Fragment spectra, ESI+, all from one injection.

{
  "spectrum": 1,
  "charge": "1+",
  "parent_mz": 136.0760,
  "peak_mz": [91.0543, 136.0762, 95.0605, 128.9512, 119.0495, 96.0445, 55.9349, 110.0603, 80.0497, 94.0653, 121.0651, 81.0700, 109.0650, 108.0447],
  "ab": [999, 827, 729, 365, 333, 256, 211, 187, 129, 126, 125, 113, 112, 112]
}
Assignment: Composition C8H10NO+; not identified further. It comes off at 120 s.
Peaks:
  80.0497 C5H6N+ (C3H4O lost)
  81.0700 C6H9+ (C2HNO lost)
  91.0543 C7H7+ (CH3NO lost)
  94.0653 C6H8N+ (C2H2O lost)
  96.0445 C5H6NO+ (C3H4 lost)
  108.0447 C6H6NO+ (C2H4 lost)
  109.0650 C7H9O+ (HCN lost)
  110.0603 C6H8NO+ (C2H2 lost)
  119.0495 C8H7O+ (NH3 lost)
  136.0762 precursor

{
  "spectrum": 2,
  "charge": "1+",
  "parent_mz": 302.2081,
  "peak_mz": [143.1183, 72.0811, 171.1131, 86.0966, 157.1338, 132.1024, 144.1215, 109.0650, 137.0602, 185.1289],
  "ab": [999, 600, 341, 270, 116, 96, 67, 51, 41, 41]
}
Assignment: Ion C14H28N3O4+, likely [M+H]+ of C14H27N3O4; structure open. It comes off at 123 s.
Structure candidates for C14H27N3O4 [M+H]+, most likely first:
  Ala-Val-Ile, CCC(C)C(NC(=O)C(NC(=O)C(C)N)C(C)C)C(=O)O, p=0.18
  Ala-Val-Leu, CC(C)CC(NC(=O)C(NC(=O)C(C)N)C(C)C)C(=O)O, p=0.12
  something else, p=0.70
Peaks:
  72.0811 C4H10N+
  86.0966 C5H12N+
  109.0650 C7H9O+
  132.1024 C6H14NO2+
  137.0602 C8H9O2+
  143.1183 C7H15N2O+
  157.1338 C8H17N2O+
  171.1131 C8H15N2O2+
  185.1289 C9H17N2O2+

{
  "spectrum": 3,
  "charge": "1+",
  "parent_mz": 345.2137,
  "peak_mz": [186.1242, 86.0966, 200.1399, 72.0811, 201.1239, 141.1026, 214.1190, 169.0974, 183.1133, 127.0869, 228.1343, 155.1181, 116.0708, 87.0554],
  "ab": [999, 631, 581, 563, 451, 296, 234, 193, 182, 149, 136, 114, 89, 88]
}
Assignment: Ion C15H29N4O5+, likely [M+H]+ of C15H28N4O5; structure open. It comes off at 124 s.
Peaks:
  72.0811 C4H10N+
  86.0966 C5H12N+
  87.0554 C3H7N2O+
  116.0708 C5H10NO2+
  127.0869 C6H11N2O+
  141.1026 C7H13N2O+
  155.1181 C8H15N2O+
  169.0974 C8H13N2O2+
  183.1133 C9H15N2O2+
  186.1242 C8H16N3O2+
  200.1399 C9H18N3O2+
  201.1239 C9H17N2O3+
  214.1190 C9H16N3O3+
  228.1343 C10H18N3O3+

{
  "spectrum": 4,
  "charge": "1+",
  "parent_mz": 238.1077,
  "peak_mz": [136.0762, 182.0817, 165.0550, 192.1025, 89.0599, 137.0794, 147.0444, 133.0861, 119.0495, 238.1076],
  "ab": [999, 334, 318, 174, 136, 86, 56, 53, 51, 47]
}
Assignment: [M+H]+ of C12H15NO4; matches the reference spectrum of CCC(=O)NC(Cc1ccc(O)cc1)C(=O)O. It comes off at 125 s.
Peaks:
  89.0599 C4H9O2+
  119.0495 C8H7O+
  133.0861 C6H13O3+
  136.0762 C8H10NO+ tyrosine immonium
  147.0444 C9H7O2+ (C3H9NO2 lost)
  165.0550 C9H9O3+ from *C(Cc1ccc(O)cc1)C(=O)O
  182.0817 C9H12NO3+ from *NC(Cc1ccc(O)cc1)C(=O)O
  192.1025 C11H14NO2+ (CH2O2 lost)
  238.1076 precursor

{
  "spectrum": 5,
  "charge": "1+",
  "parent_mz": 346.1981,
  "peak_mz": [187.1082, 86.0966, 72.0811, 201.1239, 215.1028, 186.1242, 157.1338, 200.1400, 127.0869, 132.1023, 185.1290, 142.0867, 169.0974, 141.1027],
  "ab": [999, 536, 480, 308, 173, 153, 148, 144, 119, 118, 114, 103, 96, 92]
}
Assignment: Ion C15H28N3O6+, likely [M+H]+ of C15H27N3O6; structure open. Class: Polypeptides. It comes off at 128 s.
Structure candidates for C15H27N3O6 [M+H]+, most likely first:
  Val-Asp-Ile, CCC(C)C(NC(=O)C(CC(=O)O)NC(=O)C(N)C(C)C)C(=O)O, p=0.09
  Val-Asp-Leu, CC(C)CC(NC(=O)C(CC(=O)O)NC(=O)C(N)C(C)C)C(=O)O, p=0.07
  something else, p=0.84
Peaks:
  72.0811 C4H10N+
  86.0966 C5H12N+
  127.0869 C6H11N2O+
  132.1023 C6H14NO2+
  141.1027 C7H13N2O+
  142.0867 C7H12NO2+
  157.1338 C8H17N2O+
  169.0974 C8H13N2O2+
  185.1290 C9H17N2O2+
  186.1242 C8H16N3O2+
  187.1082 C8H15N2O3+
  200.1400 C9H18N3O2+
  201.1239 C9H17N2O3+
  215.1028 C9H15N2O4+

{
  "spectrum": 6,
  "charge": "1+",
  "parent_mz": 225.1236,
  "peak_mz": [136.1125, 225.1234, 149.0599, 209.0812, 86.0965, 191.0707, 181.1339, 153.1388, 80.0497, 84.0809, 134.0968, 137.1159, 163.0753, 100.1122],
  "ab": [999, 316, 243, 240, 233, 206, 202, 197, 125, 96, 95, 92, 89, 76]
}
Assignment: Composition C11H17N2O3+; not identified further. It comes off at 130 s.
Peaks:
  80.0497 C5H6N+
  84.0809 C5H10N+
  86.0965 C5H12N+
  100.1122 C6H14N+
  134.0968 C9H12N+ (C2H5NO3 lost)
  136.1125 C9H14N+ (C2H3NO3 lost)
  149.0599 C9H9O2+ (C2H8N2O lost)
  153.1388 C9H17N2+ (C2O3 lost)
  163.0753 C10H11O2+ (CH6N2O lost)
  181.1339 C10H17N2O+ (CO2 lost)
  225.1234 precursor

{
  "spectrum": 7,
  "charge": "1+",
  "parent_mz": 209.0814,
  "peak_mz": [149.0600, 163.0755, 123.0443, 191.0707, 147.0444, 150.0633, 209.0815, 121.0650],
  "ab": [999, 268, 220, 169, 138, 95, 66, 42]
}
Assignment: Composition C11H13O4+; not identified further. It comes off at 131 s.
Peaks:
  121.0650 C8H9O+ (C3H4O3 lost)
  123.0443 C7H7O2+ (C4H6O2 lost)
  147.0444 C9H7O2+ (C2H6O2 lost)
  149.0600 C9H9O2+ (C2H4O2 lost)
  163.0755 C10H11O2+ (CH2O2 lost)
  191.0707 C11H11O3+ (H2O lost)
  209.0815 precursor

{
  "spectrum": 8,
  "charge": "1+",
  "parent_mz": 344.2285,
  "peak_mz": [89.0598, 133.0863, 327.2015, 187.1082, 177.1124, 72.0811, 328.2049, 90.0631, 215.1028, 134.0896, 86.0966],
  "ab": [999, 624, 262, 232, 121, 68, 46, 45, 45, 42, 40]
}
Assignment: heptaethylene glycol, OCCOCCOCCOCCOCCOCCOCCO; C14H30O8, [M+NH4]+. No standard was run. Class: Organooxygen compounds. It comes off at 132 s.
Structure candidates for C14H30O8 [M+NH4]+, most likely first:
  heptaethylene glycol, OCCOCCOCCOCCOCCOCCOCCO, p=0.95
  something else, p=0.05
Peaks:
  89.0598 C4H9O2+ from *CCOCCO
  133.0863 C6H13O3+ from *CCOCCOCCO
  177.1124 C8H17O4+ from *CCOCCOCCOCCO
  327.2015 C14H31O8+ (NH3 lost)

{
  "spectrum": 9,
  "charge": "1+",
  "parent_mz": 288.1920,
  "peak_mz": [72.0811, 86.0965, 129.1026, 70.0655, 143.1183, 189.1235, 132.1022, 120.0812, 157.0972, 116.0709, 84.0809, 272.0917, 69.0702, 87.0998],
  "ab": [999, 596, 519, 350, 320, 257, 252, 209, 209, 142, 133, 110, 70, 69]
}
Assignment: Ion C13H26N3O4+, likely [M+H]+ of C13H25N3O4; structure open. It comes off at 134 s.
Structure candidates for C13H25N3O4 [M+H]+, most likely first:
  Gly-Ile-Val, CCC(C)C(NC(=O)CN)C(=O)NC(C(=O)O)C(C)C, p=0.07
  Gly-Val-Ile, CCC(C)C(NC(=O)C(NC(=O)CN)C(C)C)C(=O)O, p=0.06
  something else, p=0.87
Peaks:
  69.0702 C5H9+
  70.0655 C4H8N+
  72.0811 C4H10N+
  84.0809 C5H10N+
  86.0965 C5H12N+
  116.0709 C5H10NO2+
  120.0812 C8H10N+
  129.1026 C6H13N2O+
  132.1022 C6H14NO2+
  143.1183 C7H15N2O+
  157.0972 C7H13N2O2+
  189.1235 C8H17N2O3+ (C5H9NO lost)

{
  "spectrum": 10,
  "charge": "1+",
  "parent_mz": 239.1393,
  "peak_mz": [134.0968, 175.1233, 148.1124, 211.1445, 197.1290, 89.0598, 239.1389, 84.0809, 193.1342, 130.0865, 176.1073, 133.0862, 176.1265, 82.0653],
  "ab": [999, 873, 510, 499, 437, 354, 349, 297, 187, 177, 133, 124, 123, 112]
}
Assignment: Tentative composition C12H19N2O3+. Class: Carboxylic acids and derivatives. It comes off at 137 s.
Structure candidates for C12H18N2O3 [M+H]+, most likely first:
  2-amino-6-(2-formyl-5-methylpyrrol-1-yl)hexanoic acid, Cc1ccc(C=O)n1CCCCC(N)C(=O)O (in silico), p=0.19
  something else, p=0.81
Peaks:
  82.0653 C5H8N+
  84.0809 C5H10N+
  130.0865 C6H12NO2+
  134.0968 C9H12N+
  148.1124 C10H14N+ (C2H5NO3 lost)
  175.1233 C11H15N2+ (CH2O2 + H2O lost)
  176.1073 C11H14NO+ (CH5NO2 lost)
  193.1342 C11H17N2O+ (CH2O2 lost)
  197.1290 C10H17N2O2+ (C2H2O lost)
  211.1445 C11H19N2O2+ (CO lost)
  239.1389 precursor

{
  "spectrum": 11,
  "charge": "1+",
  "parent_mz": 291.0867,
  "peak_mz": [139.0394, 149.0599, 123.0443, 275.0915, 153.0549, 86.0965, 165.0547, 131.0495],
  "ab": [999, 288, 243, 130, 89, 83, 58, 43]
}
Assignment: Formula C15H14O6, ion [M+H]+. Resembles epicatechin (Oc1cc(O)c2c(c1)OC(c1ccc(O)c(O)c1)C(O)C2) but not peak for peak; possibly an isomer. Could also be 3`,4,4`,5,7-Pentahydroxyflavan (Oc1cc(O)c2c(c1)OC(c1ccc(O)c(O)c1)CC2O). Compound class: Phenylpropanoids and polyketides / Flavonoids. It comes off at 145 s.
Peaks:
  123.0443 C7H7O2+
  139.0394 C7H7O3+
  165.0547 C9H9O3+

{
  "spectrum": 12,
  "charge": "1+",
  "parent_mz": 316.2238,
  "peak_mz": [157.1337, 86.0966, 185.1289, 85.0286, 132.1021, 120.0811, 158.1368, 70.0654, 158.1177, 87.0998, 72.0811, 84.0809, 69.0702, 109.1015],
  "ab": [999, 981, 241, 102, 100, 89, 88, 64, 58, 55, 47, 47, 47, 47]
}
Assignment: Ion C15H30N3O4+, likely [M+H]+ of C15H29N3O4; structure open. It comes off at 148 s.
Structure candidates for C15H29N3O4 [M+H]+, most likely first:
  Ala-Ile-Ile, CCC(C)C(NC(=O)C(NC(=O)C(C)N)C(C)CC)C(=O)O, p=0.08
  Ala-Ile-Leu, CCC(C)C(NC(=O)C(C)N)C(=O)NC(CC(C)C)C(=O)O, p=0.06
  Ala-Leu-Ile, CCC(C)C(NC(=O)C(CC(C)C)NC(=O)C(C)N)C(=O)O, p=0.05
  Ala-Leu-Leu, CC(C)CC(NC(=O)C(CC(C)C)NC(=O)C(C)N)C(=O)O, p=0.03
  something else, p=0.78
Peaks:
  69.0702 C5H9+
  70.0654 C4H8N+
  72.0811 C4H10N+
  84.0809 C5H10N+
  85.0286 C4H5O2+
  86.0966 C5H12N+
  109.1015 C8H13+
  120.0811 C8H10N+
  132.1021 C6H14NO2+
  157.1337 C8H17N2O+
  158.1177 C8H16NO2+
  185.1289 C9H17N2O2+

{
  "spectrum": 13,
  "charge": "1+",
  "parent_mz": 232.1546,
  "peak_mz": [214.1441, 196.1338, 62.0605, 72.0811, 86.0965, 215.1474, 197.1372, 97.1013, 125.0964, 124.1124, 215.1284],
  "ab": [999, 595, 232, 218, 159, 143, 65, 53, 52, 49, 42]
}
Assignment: Composition C11H22NO4+; not identified further. It comes off at 150 s.
Peaks:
  62.0605 C2H8NO+
  72.0811 C4H10N+
  86.0965 C5H12N+
  97.1013 C7H13+
  124.1124 C8H14N+
  125.0964 C8H13O+
  196.1338 C11H18NO2+ (2 H2O lost)
  214.1441 C11H20NO3+ (H2O lost)
  215.1284 C11H19O4+ (NH3 lost)

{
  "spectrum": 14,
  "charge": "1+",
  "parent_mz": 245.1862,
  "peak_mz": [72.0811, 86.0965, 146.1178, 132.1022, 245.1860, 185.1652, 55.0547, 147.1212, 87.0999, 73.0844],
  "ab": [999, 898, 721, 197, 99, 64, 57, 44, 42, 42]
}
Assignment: Ion C12H25N2O3+, likely [M+H]+ of C12H24N2O3; structure open. Class: Carboxylic acids and derivatives. It comes off at 151 s.
Peaks:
  55.0547 C4H7+
  72.0811 C4H10N+
  86.0965 C5H12N+
  132.1022 C6H14NO2+
  146.1178 C7H16NO2+ (C5H9NO lost)
  185.1652 C10H21N2O+ (C2H4O2 lost)
  245.1860 precursor

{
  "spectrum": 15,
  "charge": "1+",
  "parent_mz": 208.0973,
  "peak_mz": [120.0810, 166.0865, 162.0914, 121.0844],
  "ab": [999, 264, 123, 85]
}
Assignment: [M+H]+, C11H13NO3, CC(=O)NC(Cc1ccccc1)C(=O)O, N-acetylphenylalanine [level 2]. Class: Organic acids and derivatives > Carboxylic acids and derivatives. It comes off at 158 s.
Peaks:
  120.0810 C8H10N+ phenylalanine immonium
  162.0914 C10H12NO+ (CH2O2 lost)
  166.0865 C9H12NO2+ (C2H2O lost)

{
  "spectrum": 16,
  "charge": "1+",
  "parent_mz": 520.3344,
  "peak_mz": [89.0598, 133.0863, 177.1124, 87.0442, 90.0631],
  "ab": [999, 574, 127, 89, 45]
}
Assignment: undecaethylene glycol, C22H46O12, [M+NH4]+, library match (level 2). SMILES OCCOCCOCCOCCOCCOCCOCCOCCOCCOCCOCCO. Compound class: Organic oxygen compounds > Organooxygen compounds. It comes off at 160 s.
Peaks:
  87.0442 C4H7O2+
  89.0598 C4H9O2+ from *CCOCCO
  133.0863 C6H13O3+ from *CCOCCOCCO
  177.1124 C8H17O4+ from *CCOCCOCCOCCO

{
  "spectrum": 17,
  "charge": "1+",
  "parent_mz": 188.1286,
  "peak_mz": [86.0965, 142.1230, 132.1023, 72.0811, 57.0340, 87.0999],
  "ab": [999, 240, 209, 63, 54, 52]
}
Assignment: Ion C9H18NO3+, likely [M+H]+ of C9H17NO3; structure open. Class: Carboxylic acids and derivatives. It comes off at 161 s.
Structure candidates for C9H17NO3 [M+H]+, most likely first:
  4-methyl-2-(propanoylamino)pentanoic acid, CCC(=O)NC(CC(C)C)C(=O)O, p=0.21
  something else, p=0.79
Peaks:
  57.0340 C3H5O+
  72.0811 C4H10N+
  86.0965 C5H12N+
  132.1023 C6H14NO2+ (C3H4O lost)
  142.1230 C8H16NO+ (CH2O2 lost)

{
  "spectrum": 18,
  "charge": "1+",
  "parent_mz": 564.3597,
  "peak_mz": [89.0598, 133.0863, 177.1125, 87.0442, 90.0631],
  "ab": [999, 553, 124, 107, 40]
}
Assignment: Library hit: dodecaethylene glycol; C24H50O13; [M+NH4]+; OCCOCCOCCOCCOCCOCCOCCOCCOCCOCCOCCOCCO. (Organic oxygen compounds > Organooxygen compounds). It comes off at 164 s.
Peaks:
  87.0442 C4H7O2+
  89.0598 C4H9O2+ from *CCOCCO
  133.0863 C6H13O3+ from *CCOCCOCCO
  177.1125 C8H17O4+ from *CCOCCOCCOCCO

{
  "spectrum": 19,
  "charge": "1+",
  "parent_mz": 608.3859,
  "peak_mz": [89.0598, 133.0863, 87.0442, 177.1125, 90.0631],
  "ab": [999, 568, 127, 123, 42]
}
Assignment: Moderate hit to HO-PEG13-OH, C(COCCOCCOCCOCCOCCOCCOCCOCCOCCOCCO)OCCOCCO; C26H54O14 as [M+NH4]+. The formula is firmer than the structure. It comes off at 167 s.
Peaks:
  87.0442 C4H7O2+
  89.0598 C4H9O2+
  133.0863 C6H13O3+
  177.1125 C8H17O4+

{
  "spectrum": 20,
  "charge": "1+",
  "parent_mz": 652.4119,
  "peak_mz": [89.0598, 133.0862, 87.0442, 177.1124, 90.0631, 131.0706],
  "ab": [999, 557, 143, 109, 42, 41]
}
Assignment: [M+NH4]+ of C28H58O15. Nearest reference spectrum HO-PEG14-OH, OCCOCCOCCOCCOCCOCCOCCOCCOCCOCCOCCOCCOCCOCCO; the fit is partial, so an isomer is as likely. It comes off at 171 s.
Peaks:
  87.0442 C4H7O2+
  89.0598 C4H9O2+
  131.0706 C6H11O3+
  133.0862 C6H13O3+
  177.1124 C8H17O4+

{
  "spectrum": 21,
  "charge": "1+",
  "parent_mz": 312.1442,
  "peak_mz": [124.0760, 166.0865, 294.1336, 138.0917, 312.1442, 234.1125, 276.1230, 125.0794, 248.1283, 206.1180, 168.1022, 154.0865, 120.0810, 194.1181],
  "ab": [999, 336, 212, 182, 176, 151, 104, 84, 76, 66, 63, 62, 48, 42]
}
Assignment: Composition C15H22NO6+; not identified further. It comes off at 177 s.
Peaks:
  120.0810 C8H10N+
  124.0760 C7H10NO+
  138.0917 C8H12NO+
  154.0865 C8H12NO2+
  166.0865 C9H12NO2+
  168.1022 C9H14NO2+
  194.1181 C11H16NO2+
  206.1180 C12H16NO2+
  234.1125 C13H16NO3+ (C2H6O3 lost)
  248.1283 C14H18NO3+ (CH2O2 + H2O lost)
  276.1230 C15H18NO4+ (2 H2O lost)
  294.1336 C15H20NO5+ (H2O lost)
  312.1442 precursor

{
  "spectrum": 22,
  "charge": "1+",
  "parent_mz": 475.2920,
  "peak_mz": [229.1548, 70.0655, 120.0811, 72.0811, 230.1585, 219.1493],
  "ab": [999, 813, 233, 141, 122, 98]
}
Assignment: Composition C25H39N4O5+; not identified further. Class: Polypeptides. It comes off at 180 s.
Peaks:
  70.0655 C4H8N+
  72.0811 C4H10N+
  120.0811 C8H10N+
  219.1493 C13H19N2O+
  229.1548 C11H21N2O3+

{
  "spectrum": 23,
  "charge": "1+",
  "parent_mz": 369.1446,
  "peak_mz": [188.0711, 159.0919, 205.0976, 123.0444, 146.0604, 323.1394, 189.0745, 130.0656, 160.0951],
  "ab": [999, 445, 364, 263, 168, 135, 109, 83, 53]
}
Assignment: Level 3: related to the [M+H]+ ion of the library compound, O=C(CCc1ccccc1)NC(Cc1c[nH]c2ccccc12)C(=O)O, with +O2 (+31.9898 Da). Formula C20H20N2O5, [M+H]+. Reads as two more oxygens. The scaffold is a hypothesis. It comes off at 196 s.
Peaks:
  123.0444 C7H7O2+
  130.0656 C9H8N+
  146.0604 C9H8NO+
  159.0919 C10H11N2+
  188.0711 C11H10NO2+
  205.0976 C11H13N2O2+
  323.1394 C19H19N2O3+ (CH2O2 lost)

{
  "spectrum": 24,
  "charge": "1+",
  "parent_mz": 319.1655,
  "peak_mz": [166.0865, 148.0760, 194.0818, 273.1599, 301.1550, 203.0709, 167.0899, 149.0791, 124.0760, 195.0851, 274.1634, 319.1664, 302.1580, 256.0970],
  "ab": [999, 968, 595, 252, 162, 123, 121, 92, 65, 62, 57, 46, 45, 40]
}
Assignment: Ion C17H23N2O4+, likely [M+H]+ of C17H22N2O4; structure open. It comes off at 197 s.
Peaks:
  124.0760 C7H10NO+
  148.0760 C9H10NO+
  166.0865 C9H12NO2+
  194.0818 C10H12NO3+
  203.0709 C12H11O3+
  256.0970 C15H14NO3+ (C2H9NO lost)
  273.1599 C16H21N2O2+ (CH2O2 lost)
  301.1550 C17H21N2O3+ (H2O lost)
  319.1664 precursor

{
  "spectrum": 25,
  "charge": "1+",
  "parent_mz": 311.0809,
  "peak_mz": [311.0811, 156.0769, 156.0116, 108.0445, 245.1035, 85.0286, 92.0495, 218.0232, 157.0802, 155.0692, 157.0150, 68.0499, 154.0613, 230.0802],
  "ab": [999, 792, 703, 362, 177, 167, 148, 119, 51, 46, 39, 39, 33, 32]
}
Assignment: Neutral formula C12H14N4O4S ([M+H]+); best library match Sulfadimethoxine, SMILES COc1cc(NS(=O)(=O)c2ccc(N)cc2)nc(OC)n1. Could also be Sulfadoxine (COc1ncnc(NS(=O)(=O)c2ccc(N)cc2)c1OC). Compound class: Benzenoids / Benzene and substituted derivatives. It comes off at 203 s.
Peaks:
  92.0495 C6H6N+
  108.0445 C6H6NO+
  154.0613 C6H8N3O2+
  156.0116 C6H6NO2S+
  156.0769 C6H10N3O2+
  218.0232 C6H8N3O4S+ (C6H7N lost)
  245.1035 C12H13N4O2+ (H2O2S lost)
  311.0811 precursor

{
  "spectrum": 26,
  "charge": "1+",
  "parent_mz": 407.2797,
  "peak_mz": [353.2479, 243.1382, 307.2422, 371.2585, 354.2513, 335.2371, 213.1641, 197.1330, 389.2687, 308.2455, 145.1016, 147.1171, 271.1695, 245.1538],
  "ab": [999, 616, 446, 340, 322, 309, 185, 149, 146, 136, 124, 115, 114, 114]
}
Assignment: Neutral formula C24H38O5 ([M+H]+); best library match 3-alpha-7-beta-12-keto, SMILES CC(CCC(=O)O)C1CCC2C3C(O)CC4CC(O)CCC4(C)C3CC(=O)C12C. (Lipids and lipid-like molecules / Steroids and steroid derivatives). It comes off at 243 s.
Peaks:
  145.1016 C11H13+
  147.1171 C11H15+
  197.1330 C15H17+
  213.1641 C16H21+
  245.1538 C16H21O2+
  307.2422 C23H31+
  335.2371 C24H31O+ (H8O4 lost)
  353.2479 C24H33O2+ (3 H2O lost)
  371.2585 C24H35O3+ (2 H2O lost)
  389.2687 C24H37O4+ (H2O lost)

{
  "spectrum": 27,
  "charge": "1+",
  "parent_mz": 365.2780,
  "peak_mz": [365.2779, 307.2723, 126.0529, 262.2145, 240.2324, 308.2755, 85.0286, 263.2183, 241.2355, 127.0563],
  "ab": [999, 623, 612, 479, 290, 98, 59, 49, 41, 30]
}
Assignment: [M+Na]+ of C19H38N2O3: Lauramidopropyl betaine, CCCCCCCCCCCC(=O)NCCC[N+](C)(C)CC(=O)[O-], or an isomer much like it. Class: Carboxylic acids and derivatives. It comes off at 253 s.
Structure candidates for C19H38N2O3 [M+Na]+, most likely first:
  Lauramidopropyl betaine, CCCCCCCCCCCC(=O)NCCC[N+](C)(C)CC(=O)[O-], p=0.92
  something else, p=0.08
Peaks:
  85.0286 C4H5O2+
  126.0529 C4H9NNaO2+
  240.2324 C15H30NO+
  262.2145 C15H29NNaO+
  307.2723 C17H36N2NaO+ (C2H2O2 lost)
  365.2779 precursor

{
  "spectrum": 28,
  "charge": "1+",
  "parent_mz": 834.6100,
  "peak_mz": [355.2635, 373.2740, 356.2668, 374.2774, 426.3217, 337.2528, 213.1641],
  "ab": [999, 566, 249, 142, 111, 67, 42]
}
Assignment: Composition C48H84NO10+; not identified further. It comes off at 256 s.
Peaks:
  213.1641 C16H21+
  337.2528 C24H33O+
  355.2635 C24H35O2+
  373.2740 C24H37O3+
  426.3217 C24H44NO5+

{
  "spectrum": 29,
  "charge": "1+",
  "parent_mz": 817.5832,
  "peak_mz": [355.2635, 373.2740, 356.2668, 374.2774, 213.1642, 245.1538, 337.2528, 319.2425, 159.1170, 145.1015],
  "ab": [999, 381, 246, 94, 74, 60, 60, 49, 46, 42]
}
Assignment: Composition C48H81O10+; not identified further. Class: Steroids and steroid derivatives. It comes off at 256 s.
Structure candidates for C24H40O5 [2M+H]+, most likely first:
  cholic acid, CC(CCC(=O)O)C1CCC2C3C(O)CC4CC(O)CCC4(C)C3CC(O)C12C, p=0.30
  something else, p=0.70
Peaks:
  145.1015 C11H13+
  159.1170 C12H15+
  213.1642 C16H21+
  245.1538 C16H21O2+
  319.2425 C24H31+
  337.2528 C24H33O+
  355.2635 C24H35O2+
  373.2740 C24H37O3+

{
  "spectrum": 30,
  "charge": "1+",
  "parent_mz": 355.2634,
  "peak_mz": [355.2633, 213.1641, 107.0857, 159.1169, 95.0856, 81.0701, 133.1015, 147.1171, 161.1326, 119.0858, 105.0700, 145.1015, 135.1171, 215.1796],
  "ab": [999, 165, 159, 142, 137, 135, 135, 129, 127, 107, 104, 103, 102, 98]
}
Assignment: Composition C24H35O2+; not identified further. Class: Steroids and steroid derivatives. It comes off at 258 s.
Peaks:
  81.0701 C6H9+
  95.0856 C7H11+
  105.0700 C8H9+
  107.0857 C8H11+
  119.0858 C9H11+
  133.1015 C10H13+
  135.1171 C10H15+
  145.1015 C11H13+
  147.1171 C11H15+
  159.1169 C12H15+
  161.1326 C12H17+
  213.1641 C16H21+
  215.1796 C16H23+
  355.2633 precursor

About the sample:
Organism: Homo sapiens
Instrument: Q Exactive
Study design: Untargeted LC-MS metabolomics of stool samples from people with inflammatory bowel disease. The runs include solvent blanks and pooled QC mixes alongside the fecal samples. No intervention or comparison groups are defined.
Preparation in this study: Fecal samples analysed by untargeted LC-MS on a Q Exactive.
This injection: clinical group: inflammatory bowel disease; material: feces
Title: IBD Stool Samples Metabolomics
MassIVE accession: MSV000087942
